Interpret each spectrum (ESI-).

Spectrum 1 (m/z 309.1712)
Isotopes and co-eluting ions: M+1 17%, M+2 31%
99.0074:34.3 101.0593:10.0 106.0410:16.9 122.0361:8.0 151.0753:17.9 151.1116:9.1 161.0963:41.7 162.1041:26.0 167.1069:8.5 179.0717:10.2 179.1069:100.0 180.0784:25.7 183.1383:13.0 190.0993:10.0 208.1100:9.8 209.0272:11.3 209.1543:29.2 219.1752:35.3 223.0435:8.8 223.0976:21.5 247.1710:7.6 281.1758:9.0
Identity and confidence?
Ion C17H25O5-, likely [M-H]- of C17H26O5; structure open. (p = 0.92). Retention time: 0.7 min. CE 40.

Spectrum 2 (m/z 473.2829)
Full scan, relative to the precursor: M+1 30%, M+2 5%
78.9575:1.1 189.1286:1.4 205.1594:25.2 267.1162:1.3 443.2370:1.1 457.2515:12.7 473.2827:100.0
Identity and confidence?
Ion C28H42O4P-, likely [M-H]- of C28H43O4P; structure open. (p = 0.99). Retention time: 1.2 min. CE 40.
Ranked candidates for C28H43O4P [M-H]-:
  bis(2,4-ditert-butylphenyl) hydrogen phosphate, CC(C)(C)c1ccc(OP(=O)(O)Oc2ccc(C(C)(C)C)cc2C(C)(C)C)c(C(C)(C)C)c1, p=0.44
  bis(3,5-ditert-butyl-4-hydroxyphenyl)phosphinic acid, CC(C)(C)c1cc(P(=O)(O)c2cc(C(C)(C)C)c(O)c(C(C)(C)C)c2)cc(C(C)(C)C)c1O, p=0.11
  bis(3,5-ditert-butylphenyl) hydrogen phosphate, CC(C)(C)c1cc(OP(=O)(O)Oc2cc(C(C)(C)C)cc(C(C)(C)C)c2)cc(C(C)(C)C)c1, p=0.04
  something else, p=0.41

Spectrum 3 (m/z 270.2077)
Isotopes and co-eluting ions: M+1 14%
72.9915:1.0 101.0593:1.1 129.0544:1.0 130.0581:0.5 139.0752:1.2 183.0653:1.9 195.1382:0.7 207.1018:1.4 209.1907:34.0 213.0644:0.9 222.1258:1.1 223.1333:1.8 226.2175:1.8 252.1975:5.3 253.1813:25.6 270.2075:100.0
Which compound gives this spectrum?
Ion C15H28NO3-, likely [M-H]- of C15H29NO3; structure open. Class: Fatty Acyls. (p = 0.98). Retention time: 0.7 min. CE 40.
Ranked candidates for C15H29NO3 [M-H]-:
  15-amino-15-oxopentadecanoic acid, NC(=O)CCCCCCCCCCCCCC(=O)O (in silico), p=0.20
  something else, p=0.80

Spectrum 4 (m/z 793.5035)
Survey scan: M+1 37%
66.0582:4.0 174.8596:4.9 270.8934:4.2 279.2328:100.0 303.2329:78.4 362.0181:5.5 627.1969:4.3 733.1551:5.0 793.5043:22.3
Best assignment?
Ion C44H74O10P-, likely [M-H]- of C44H75O10P; structure open. Class: Glycerophospholipids. (p = 0.95). Retention time: 3.8 min. CE 40.

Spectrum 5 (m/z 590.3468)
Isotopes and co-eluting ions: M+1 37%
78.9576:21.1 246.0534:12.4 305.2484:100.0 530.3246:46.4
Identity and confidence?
Lipid LPC 20:3 (C28H52NO7P, [M+HCOO]-); chains and positions are not fixed. (p = 0.94). Retention time: 1.1 min. CE 40.

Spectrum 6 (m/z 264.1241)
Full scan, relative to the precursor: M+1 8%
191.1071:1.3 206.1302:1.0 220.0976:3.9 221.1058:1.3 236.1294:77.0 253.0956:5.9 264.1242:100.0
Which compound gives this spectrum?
C14H18NO4- fits the precursor and fragments; [M-H]- of C14H19NO4. Structure not assigned. Retention time: 0.9 min. CE 40.

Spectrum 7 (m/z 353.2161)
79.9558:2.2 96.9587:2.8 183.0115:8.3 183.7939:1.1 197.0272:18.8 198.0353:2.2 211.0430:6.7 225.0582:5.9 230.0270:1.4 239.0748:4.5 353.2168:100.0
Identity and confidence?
Ion C20H33O3S-, likely [M-H]- of C20H34O3S; structure open. Class: Benzene and substituted derivatives. (p = 0.94). Retention time: 1.0 min. CE 40.

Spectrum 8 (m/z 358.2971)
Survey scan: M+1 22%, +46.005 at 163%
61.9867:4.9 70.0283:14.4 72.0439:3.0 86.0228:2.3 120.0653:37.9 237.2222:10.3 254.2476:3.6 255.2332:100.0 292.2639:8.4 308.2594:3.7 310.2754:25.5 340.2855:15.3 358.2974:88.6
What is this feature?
Composition C20H40NO4-; not identified further. (p = 0.95). Retention time: 1.6 min. CE 40.

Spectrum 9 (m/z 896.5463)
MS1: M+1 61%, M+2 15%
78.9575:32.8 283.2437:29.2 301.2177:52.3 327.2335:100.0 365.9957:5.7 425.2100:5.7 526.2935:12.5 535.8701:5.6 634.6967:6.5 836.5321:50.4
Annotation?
Ion C51H79NO10P-, likely [M+HCOO]- of C50H78NO8P; structure open. (p = 0.97). Retention time: 4.0 min. CE 40.

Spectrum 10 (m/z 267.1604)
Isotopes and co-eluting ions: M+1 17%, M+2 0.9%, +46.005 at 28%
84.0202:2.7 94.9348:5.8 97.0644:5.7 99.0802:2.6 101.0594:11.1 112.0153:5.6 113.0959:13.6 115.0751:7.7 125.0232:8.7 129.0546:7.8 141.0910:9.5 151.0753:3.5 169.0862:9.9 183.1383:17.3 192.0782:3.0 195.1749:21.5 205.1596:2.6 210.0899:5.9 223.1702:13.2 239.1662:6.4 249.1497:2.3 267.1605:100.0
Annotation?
Composition C15H23O4-; not identified further. (p = 0.99). Retention time: 0.7 min. CE 40.

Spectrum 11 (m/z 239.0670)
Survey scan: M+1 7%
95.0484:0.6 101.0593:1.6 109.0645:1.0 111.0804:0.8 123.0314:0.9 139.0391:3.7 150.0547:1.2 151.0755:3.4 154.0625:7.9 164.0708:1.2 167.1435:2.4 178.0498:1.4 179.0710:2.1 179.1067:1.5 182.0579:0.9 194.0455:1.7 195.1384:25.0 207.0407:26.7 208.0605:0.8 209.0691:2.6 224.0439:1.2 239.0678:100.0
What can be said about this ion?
Composition C10H11N2O5-; not identified further. Class: Phenols. (p = 0.98). Retention time: 0.8 min. CE 40.

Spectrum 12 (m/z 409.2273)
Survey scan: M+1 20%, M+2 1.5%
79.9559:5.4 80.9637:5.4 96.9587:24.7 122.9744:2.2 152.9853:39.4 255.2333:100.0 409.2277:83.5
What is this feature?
Composition C19H37O7S-; not identified further. Class: Glycerolipids. (p = 0.99). Retention time: 1.1 min. CE 40.

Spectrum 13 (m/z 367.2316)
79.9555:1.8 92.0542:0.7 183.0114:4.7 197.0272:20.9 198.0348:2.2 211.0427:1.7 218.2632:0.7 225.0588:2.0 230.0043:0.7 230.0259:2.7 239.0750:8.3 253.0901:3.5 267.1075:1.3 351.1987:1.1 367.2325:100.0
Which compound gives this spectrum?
Ion C21H35O3S-, likely [M-H]- of C21H36O3S; structure open. Class: Benzene and substituted derivatives. (p = 0.98). Retention time: 1.1 min. CE 40.

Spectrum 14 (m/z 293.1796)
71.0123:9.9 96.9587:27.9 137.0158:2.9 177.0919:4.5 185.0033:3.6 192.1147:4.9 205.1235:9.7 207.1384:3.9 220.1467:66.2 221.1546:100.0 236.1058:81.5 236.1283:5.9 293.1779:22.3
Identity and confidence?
Putatively Myristyl sulfate (C14H30O4S, [M-H]-): CCCCCCCCCCCCCCOS(=O)(=O)O Chain isomers are possible. Retention time: 1.0 min. CE 40.

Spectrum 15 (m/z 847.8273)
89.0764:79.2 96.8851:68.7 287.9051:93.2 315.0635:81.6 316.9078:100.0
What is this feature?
Unknown. Retention time: 0.9 min. CE 40.

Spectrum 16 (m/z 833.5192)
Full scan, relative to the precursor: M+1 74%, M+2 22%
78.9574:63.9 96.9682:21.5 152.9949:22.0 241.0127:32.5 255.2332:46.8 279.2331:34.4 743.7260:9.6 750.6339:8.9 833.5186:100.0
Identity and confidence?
Level 3: PI 16:0_18:2 | C43H79O13P | [M-H]-. Retention time: 5.0 min. CE 40.

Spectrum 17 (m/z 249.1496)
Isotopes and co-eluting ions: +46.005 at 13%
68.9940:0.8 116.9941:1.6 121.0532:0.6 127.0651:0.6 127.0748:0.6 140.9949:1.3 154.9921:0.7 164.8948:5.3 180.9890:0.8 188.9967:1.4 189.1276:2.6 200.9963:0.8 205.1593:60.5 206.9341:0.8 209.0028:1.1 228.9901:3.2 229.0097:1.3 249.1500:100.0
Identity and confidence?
Ion C15H21O3-, likely [M-H]- of C15H22O3; structure open. (p = 0.94). Retention time: 1.1 min. CE 40.

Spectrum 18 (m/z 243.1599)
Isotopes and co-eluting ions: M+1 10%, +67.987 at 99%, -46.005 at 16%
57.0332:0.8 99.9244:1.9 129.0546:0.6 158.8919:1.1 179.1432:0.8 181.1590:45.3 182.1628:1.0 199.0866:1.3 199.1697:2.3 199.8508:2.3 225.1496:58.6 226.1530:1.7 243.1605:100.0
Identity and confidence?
Level 2: Brassylic acid | C13H24O4 | [M-H]- | C(CCCCCCCCC(=O)O)CCC(=O)O Lipid shorthand: FA 13:1;O2. Chain isomers are possible. Retention time: 0.7 min. CE 40.

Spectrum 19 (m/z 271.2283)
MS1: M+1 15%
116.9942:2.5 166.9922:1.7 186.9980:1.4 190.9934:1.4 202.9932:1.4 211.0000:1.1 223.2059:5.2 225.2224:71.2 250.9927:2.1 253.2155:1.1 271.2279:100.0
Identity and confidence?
Composition C16H31O3-; not identified further. Class: Fatty Acyls. May be an in-source fragment. (p = 1.00). Retention time: 1.8 min. CE 40.

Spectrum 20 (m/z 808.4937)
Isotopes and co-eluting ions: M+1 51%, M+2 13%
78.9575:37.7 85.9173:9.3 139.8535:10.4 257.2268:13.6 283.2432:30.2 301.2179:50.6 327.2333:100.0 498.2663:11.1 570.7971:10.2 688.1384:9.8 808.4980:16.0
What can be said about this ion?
Ion C47H71NO8P-, likely [M-H]- of C47H72NO8P; structure open. Class: Glycerophospholipids. (p = 0.98). Retention time: 4.2 min. CE 40.

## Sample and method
Sample origin: Mus musculus
MS platform: Thermo Q Exactive Plus Orbitrap
This injection: treatment: sham surgery (control); method: negative ion mode, reversed phase C18; time: 8 weeks post-surgery; material: heart; genotype: Fgf21 floxed control (wild type); sample source: Heart
Study: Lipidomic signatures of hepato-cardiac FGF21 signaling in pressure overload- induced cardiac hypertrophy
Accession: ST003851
